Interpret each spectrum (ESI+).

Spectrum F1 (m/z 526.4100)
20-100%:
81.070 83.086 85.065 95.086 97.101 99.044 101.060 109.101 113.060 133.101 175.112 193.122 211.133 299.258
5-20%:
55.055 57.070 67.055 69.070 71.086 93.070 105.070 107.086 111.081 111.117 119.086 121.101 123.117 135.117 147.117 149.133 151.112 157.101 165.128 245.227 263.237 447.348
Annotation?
Ion formula C30H56NO6+; adduct and structure open. Estimated probability 0.94. It comes off at 341 s.

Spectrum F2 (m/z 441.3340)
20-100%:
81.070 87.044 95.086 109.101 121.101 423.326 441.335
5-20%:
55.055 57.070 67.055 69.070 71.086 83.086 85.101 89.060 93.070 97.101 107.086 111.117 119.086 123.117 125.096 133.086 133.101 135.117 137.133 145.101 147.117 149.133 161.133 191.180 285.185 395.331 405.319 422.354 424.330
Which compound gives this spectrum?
Ion C29H45O3+, likely [M+H]+ of C29H44O3; structure open. Estimated probability 0.84. It comes off at 345 s.

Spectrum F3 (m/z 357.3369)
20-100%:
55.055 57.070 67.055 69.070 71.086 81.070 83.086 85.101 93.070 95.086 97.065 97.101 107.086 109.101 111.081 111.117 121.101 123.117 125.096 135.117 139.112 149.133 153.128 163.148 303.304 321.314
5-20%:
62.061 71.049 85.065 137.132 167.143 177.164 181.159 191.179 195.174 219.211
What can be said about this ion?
Ion C22H45O3+, likely [M+H]+ of C22H44O3; structure open. Class: Fatty Acyls. Estimated probability 0.99. It comes off at 349 s.

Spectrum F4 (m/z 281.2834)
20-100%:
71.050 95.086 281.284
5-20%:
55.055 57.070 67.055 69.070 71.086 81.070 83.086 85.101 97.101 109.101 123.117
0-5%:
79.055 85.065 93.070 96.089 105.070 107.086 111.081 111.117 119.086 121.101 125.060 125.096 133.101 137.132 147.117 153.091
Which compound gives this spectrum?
Ion formula C19H37O+; adduct and structure open. Estimated probability 1.00. It comes off at 350 s.

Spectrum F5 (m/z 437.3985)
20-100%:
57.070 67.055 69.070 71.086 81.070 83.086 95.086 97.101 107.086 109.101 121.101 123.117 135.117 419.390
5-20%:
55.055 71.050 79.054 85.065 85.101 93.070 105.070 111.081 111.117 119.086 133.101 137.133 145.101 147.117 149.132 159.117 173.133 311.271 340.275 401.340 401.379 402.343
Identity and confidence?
Ion formula C28H53O3+; adduct and structure open. Class: Fatty Acyls. Estimated probability 0.97. It comes off at 354 s.

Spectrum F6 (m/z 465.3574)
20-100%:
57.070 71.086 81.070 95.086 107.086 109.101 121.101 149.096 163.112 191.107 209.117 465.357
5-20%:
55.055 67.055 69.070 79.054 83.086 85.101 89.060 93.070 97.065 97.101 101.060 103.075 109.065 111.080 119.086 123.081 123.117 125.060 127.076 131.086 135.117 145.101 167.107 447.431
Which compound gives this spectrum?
Ion formula probably C28H49O5+. Possibly formed in the source. Estimated probability 0.74. It comes off at 355 s.

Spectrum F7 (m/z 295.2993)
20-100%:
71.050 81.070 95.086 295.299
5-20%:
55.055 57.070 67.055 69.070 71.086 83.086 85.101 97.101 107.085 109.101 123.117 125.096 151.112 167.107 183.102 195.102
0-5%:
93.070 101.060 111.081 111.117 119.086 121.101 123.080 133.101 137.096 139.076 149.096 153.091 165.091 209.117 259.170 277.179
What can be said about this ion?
Fragment formulas: 95.086 C7H11+, 71.050 C4H7O+. Ion formula probably C20H39O+. Estimated probability 0.63. It comes off at 357 s.

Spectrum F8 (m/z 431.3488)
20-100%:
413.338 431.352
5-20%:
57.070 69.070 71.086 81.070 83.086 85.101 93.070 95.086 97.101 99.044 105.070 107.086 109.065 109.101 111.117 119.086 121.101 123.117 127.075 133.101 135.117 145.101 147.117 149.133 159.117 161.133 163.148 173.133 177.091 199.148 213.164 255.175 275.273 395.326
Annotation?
No confident match or formula. It comes off at 363 s.

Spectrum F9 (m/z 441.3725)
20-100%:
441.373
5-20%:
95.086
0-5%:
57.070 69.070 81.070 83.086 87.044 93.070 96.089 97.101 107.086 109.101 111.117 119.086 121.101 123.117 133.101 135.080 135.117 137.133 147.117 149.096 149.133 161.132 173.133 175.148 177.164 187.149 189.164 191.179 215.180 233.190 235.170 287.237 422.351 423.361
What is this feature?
C30H48O2, [M+H]+: 11-oxo-alpha-amyrin or an isomer (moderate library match). CC1CCC2(C)CCC3(C)C(=CC(=O)C4C5(C)CCC(O)C(C)(C)C5CCC43C)C2C1C. It comes off at 363 s.

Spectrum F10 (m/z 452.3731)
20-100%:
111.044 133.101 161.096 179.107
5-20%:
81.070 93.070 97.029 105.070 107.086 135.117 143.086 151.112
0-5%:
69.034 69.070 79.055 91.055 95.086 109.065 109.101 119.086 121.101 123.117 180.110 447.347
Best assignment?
Ion formula probably C27H50NO4+. Estimated probability 0.59. It comes off at 364 s.

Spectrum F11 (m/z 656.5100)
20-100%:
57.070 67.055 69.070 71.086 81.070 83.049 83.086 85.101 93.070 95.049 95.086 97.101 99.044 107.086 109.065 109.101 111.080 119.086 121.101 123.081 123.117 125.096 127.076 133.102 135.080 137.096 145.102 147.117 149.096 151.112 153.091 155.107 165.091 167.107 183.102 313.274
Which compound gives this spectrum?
Assigned ions: 95.086 C7H11+, 81.070 C6H9+. Ion C37H70NO8+, likely [M+NH4]+ of C37H66O8; structure open. Estimated probability 0.95. It comes off at 368 s.

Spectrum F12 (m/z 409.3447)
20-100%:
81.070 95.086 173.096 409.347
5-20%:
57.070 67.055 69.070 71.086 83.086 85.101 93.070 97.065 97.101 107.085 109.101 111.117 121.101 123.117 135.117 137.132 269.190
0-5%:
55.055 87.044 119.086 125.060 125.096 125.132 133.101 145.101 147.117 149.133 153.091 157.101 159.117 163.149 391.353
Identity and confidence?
Ion formula C29H45O+; adduct and structure open. Class: Steroids and steroid derivatives. Estimated probability 0.95. It comes off at 368 s.

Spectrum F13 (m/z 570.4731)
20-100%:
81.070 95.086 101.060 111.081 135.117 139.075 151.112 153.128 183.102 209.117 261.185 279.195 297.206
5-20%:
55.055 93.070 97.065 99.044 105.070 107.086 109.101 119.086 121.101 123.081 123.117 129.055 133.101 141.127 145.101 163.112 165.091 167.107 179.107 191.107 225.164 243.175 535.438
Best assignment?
Fragments: 297.206 C17H29O4+, 279.195 C17H27O3+, 153.128 C10H17O+, 151.112 C10H15O+, 95.086 C7H11+, 81.070 C6H9+. Ion formula probably C33H64NO6+. Estimated probability 0.69. It comes off at 378 s.

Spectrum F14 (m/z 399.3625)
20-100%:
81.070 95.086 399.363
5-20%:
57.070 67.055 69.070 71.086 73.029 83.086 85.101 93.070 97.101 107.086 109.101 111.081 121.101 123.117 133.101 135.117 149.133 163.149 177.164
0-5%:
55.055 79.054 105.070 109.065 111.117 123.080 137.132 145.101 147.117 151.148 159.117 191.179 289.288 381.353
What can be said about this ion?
Ion formula C28H47O+; adduct and structure open. Estimated probability 0.98. It comes off at 381 s.

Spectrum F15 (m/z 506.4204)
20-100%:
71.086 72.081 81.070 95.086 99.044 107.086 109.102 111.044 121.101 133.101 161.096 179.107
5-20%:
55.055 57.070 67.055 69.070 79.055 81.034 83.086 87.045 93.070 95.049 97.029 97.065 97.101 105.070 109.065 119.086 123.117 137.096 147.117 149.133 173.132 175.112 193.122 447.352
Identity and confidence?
Main product ions: 179.107 C11H15O2+, 161.096 C11H13O+, 111.044 C6H7O2+. Ion formula probably C31H56NO4+. Estimated probability 0.77. It comes off at 383 s.

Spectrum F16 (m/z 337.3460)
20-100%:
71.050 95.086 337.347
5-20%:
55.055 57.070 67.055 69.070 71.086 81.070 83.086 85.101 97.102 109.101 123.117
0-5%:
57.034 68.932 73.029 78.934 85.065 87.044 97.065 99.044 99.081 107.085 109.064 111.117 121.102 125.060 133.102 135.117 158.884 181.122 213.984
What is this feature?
Ion formula C23H45O+; adduct and structure open. Estimated probability 0.94. It comes off at 385 s.
Candidates for C23H46O2 [M+H-H2O]+, with the chance of each: 6-Hydroxy-4-tricosanone, CCCCCCCCCCCCCCCCCC(O)CC(=O)CCC 11%; CCCCCCCCCCCCCCCCCCCC(=O)CCCO (in silico) 4%; other 85%

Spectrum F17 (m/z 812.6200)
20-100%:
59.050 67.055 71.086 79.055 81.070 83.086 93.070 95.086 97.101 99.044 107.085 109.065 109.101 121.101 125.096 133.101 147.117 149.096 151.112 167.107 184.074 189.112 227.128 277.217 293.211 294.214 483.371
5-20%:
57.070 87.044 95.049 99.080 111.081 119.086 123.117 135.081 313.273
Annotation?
Fragments are those of a phosphatidylcholine. Mass fits PC 38:3, C46H86NO8P, as [M+H]+. It comes off at 392 s.

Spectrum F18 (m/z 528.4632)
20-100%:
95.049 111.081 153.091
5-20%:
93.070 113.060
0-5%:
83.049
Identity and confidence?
The ion is best explained as C31H62NO5+. It comes off at 404 s.

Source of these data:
Organism or sample type: Homo sapiens
MS platform: Q Exactive
Method: C18 positive ESI, Q Exactive
Clinical group: healthy
Extract: ethanol-water (9:1)
Material: vagina
Dataset: Amerindians UrbanizationGradient
MassIVE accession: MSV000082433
